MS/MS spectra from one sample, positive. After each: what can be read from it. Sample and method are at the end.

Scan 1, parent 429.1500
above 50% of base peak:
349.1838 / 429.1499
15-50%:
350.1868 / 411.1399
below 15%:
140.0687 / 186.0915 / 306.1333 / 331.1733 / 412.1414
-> C14H31NaO11P+; most likely C14H31O11P as [M+Na]+. No structure assigned. RT 77 s.
Ranked candidates for C14H31O11P [M+Na]+: 23% O=P(O)(O)OCCOCCOCCOCCOCCOCCOCCO (in silico); 77% none of these
Peak assignments: 331.1733: C14H28NaO7+ (H3PO4 lost); 349.1838: C14H30NaO8+ (HPO3 lost); 411.1399: C14H29NaO10P+ (H2O lost); 429.1499: precursor

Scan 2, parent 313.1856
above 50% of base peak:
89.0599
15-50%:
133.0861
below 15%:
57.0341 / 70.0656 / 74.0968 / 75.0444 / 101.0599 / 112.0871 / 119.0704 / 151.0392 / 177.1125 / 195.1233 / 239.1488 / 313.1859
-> C13H29O8+; most likely C13H28O8 as [M+H]+. No structure assigned. Class: Glycerolipids. RT 78 s.
Ranked candidates for C13H28O8 [M+H]+: 13% OCCOCCOCCOCC(O)COCCOCCO (in silico); 8% OCCOCCOCCOCC(CO)OCCOCCO; 4% OCCOCCOCC(COCCO)OCCOCCO; 3% pentaerythritol ethoxylate (3/4 EO/OH), OCCOCC(COCCO)(COCCO)COCCO; 72% none of these
Peak assignments: 57.0341: C3H5O+; 75.0444: C3H7O2+; 89.0599: C4H9O2+; 101.0599: C5H9O2+; 119.0704: C5H11O3+ (C8H18O5 lost); 151.0392: C8H7O3+ (C5H22O5 lost); 177.1125: C8H17O4+ (C5H12O4 lost); 195.1233: C8H19O5+ (C5H10O3 lost); 239.1488: C10H23O6+ (C3H6O2 lost); 313.1859: precursor

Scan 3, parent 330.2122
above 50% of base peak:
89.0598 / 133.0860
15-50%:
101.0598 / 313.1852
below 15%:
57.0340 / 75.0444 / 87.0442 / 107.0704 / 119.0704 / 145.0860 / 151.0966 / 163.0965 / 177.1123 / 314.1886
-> C13H32NO8+; most likely C13H28O8 as [M+NH4]+. No structure assigned. Class: Glycerolipids. RT 88 s.
Ranked candidates for C13H28O8 [M+NH4]+: 7% OCCOCCOCCOCC(O)COCCOCCO (in silico); 4% OCCOCCOCCOCCOCC(O)COCCO (in silico); 3% pentaerythritol ethoxylate (3/4 EO/OH), OCCOCC(COCCO)(COCCO)COCCO; 86% none of these
Peak assignments: 57.0340: C3H5O+; 75.0444: C3H7O2+; 87.0442: C4H7O2+; 89.0598: C4H9O2+; 101.0598: C5H9O2+; 107.0704: C4H11O3+; 119.0704: C5H11O3+; 145.0860: C7H13O3+ (C6H19NO5 lost); 151.0966: C6H15O4+ (C7H17NO4 lost); 163.0965: C7H15O4+ (C6H17NO4 lost); 177.1123: C8H17O4+ (C5H15NO4 lost); 313.1852: C13H29O8+ (NH3 lost)

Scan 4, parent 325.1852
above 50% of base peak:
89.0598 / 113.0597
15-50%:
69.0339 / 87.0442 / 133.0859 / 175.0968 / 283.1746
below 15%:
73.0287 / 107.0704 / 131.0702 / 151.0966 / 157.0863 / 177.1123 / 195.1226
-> C14H29O8+; most likely C14H28O8 as [M+H]+. No structure assigned. Class: Organooxygen compounds. RT 90 s.
Peak assignments: 69.0339: C4H5O+; 73.0287: C3H5O2+; 87.0442: C4H7O2+; 89.0598: C4H9O2+; 107.0704: C4H11O3+; 113.0597: C6H9O2+; 131.0702: C6H11O3+ (C8H18O5 lost); 151.0966: C6H15O4+ (C8H14O4 lost); 157.0863: C8H13O3+ (C6H16O5 lost); 175.0968: C8H15O4+ (C6H14O4 lost); 177.1123: C8H17O4+ (C6H12O4 lost); 195.1226: C8H19O5+ (C6H10O3 lost); 283.1746: C12H27O7+ (C2H2O lost)

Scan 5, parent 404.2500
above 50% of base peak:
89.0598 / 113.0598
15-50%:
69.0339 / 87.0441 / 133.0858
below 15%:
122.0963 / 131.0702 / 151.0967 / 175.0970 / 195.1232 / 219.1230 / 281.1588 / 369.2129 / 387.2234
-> C16H38NO10+; most likely C16H34O10 as [M+NH4]+. No structure assigned. Class: Organooxygen compounds. RT 90 s.
Peak assignments: 69.0339: C4H5O+; 87.0441: C4H7O2+; 89.0598: C4H9O2+; 113.0598: C6H9O2+; 131.0702: C6H11O3+; 151.0967: C6H15O4+; 175.0970: C8H15O4+; 195.1232: C8H19O5+; 219.1230: C10H19O5+ (C6H19NO5 lost); 369.2129: C16H33O9+ (H2O + NH3 lost); 387.2234: C16H35O10+ (NH3 lost)

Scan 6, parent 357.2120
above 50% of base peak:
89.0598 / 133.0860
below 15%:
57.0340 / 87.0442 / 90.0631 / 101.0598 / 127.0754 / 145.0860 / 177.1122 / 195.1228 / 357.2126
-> The ion is C15H33O9+. Class: Glycerolipids. RT 97 s.
Peak assignments: 57.0340: C3H5O+; 87.0442: C4H7O2+; 89.0598: C4H9O2+; 101.0598: C5H9O2+; 127.0754: C7H11O2+; 145.0860: C7H13O3+; 177.1122: C8H17O4+ (C7H16O5 lost); 195.1228: C8H19O5+ (C7H14O4 lost); 357.2126: precursor

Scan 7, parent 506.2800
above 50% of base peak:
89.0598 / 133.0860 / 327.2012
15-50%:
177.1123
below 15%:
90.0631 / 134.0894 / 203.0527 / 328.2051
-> C20H44NO13+; most likely C20H40O13 as [M+NH4]+. No structure assigned. Class: Organooxygen compounds. RT 99 s.
Ranked candidates for C20H40O13 [M+NH4]+: 20% OCCOCCOCCOCCOCCOCCOCCOC1OC(CO)C(O)C(O)C1O (in silico); 80% none of these
Peak assignments: 89.0598: C4H9O2+; 177.1123: C8H17O4+; 327.2012: C14H31O8+ (C6H13NO5 lost)

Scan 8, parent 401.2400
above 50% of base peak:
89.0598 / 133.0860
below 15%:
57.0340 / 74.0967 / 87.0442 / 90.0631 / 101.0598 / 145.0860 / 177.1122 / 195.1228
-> C17H37O10+; most likely C17H36O10 as [M+H]+. No structure assigned. RT 104 s.
Ranked candidates for C17H36O10 [M+H]+: 8% OCCOCCOCCOCCOCC(O)COCCOCCOCCO (in silico); 3% OCCOCCOCCOCCOCC(CO)OCCOCCOCCO (in silico); 89% none of these
Peak assignments: 57.0340: C3H5O+; 87.0442: C4H7O2+; 89.0598: C4H9O2+; 101.0598: C5H9O2+; 145.0860: C7H13O3+; 177.1122: C8H17O4+; 195.1228: C8H19O5+

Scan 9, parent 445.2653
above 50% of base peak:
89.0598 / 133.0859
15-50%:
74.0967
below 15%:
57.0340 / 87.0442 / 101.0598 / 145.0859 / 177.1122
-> C19H41O11+; most likely C19H40O11 as [M+H]+. No structure assigned. Class: Glycerolipids. RT 110 s.
Peak assignments: 57.0340: C3H5O+; 87.0442: C4H7O2+; 89.0598: C4H9O2+; 101.0598: C5H9O2+; 145.0859: C7H13O3+; 177.1122: C8H17O4+

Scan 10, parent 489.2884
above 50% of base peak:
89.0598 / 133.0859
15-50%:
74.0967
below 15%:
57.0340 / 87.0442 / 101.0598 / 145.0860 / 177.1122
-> The ion is C21H45O12+. RT 114 s.
Peak assignments: 57.0340: C3H5O+; 87.0442: C4H7O2+; 89.0598: C4H9O2+; 101.0598: C5H9O2+; 145.0860: C7H13O3+; 177.1122: C8H17O4+

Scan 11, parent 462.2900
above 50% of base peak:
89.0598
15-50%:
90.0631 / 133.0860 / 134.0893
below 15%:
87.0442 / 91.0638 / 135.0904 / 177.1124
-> C19H44NO11+; most likely C19H40O11 as [M+NH4]+. No structure assigned. RT 117 s.
Ranked candidates for C19H40O11 [M+NH4]+: 41% COC(O)COCCOCCOCCOCCOCCOCCOCCOCCO; 14% OCCOCCOCCOCCOCCOCCOCCOCCOCCOCO; 45% none of these
Peak assignments: 87.0442: C4H7O2+; 89.0598: C4H9O2+; 177.1124: C8H17O4+

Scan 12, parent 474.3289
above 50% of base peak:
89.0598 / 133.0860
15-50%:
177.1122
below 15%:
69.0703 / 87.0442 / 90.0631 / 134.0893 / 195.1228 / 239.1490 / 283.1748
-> C21H48NO10+; most likely C21H44O10 as [M+NH4]+. No structure assigned. Class: Organooxygen compounds. RT 144 s.
Ranked candidates for C21H44O10 [M+NH4]+: 10% CCCOCCOCCOCCOCCOCCOCCOCCOCCOCCO; 8% CC(O)COC(C)COC(C)COCCOCCOCCOCCOCCOCCO (in silico); 7% CC(CO)OCC(C)OCC(C)OCCOCCOCCOCCOCCOCCO (in silico); 3% CC(C)OCCOCCOCCOCCOCCOCCOCCOCCOCCO; 72% none of these
Peak assignments: 69.0703: C5H9+; 87.0442: C4H7O2+; 89.0598: C4H9O2+; 177.1122: C8H17O4+; 195.1228: C8H19O5+; 239.1490: C10H23O6+; 283.1748: C12H27O7+ (C9H21NO3 lost)

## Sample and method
Species: Homo sapiens
Acquired on: Q Exactive
Sample: extract: ethanol-water (9:1); method: C18 reverse phase, positive ESI, Q Exactive; material: feces; time: day 7
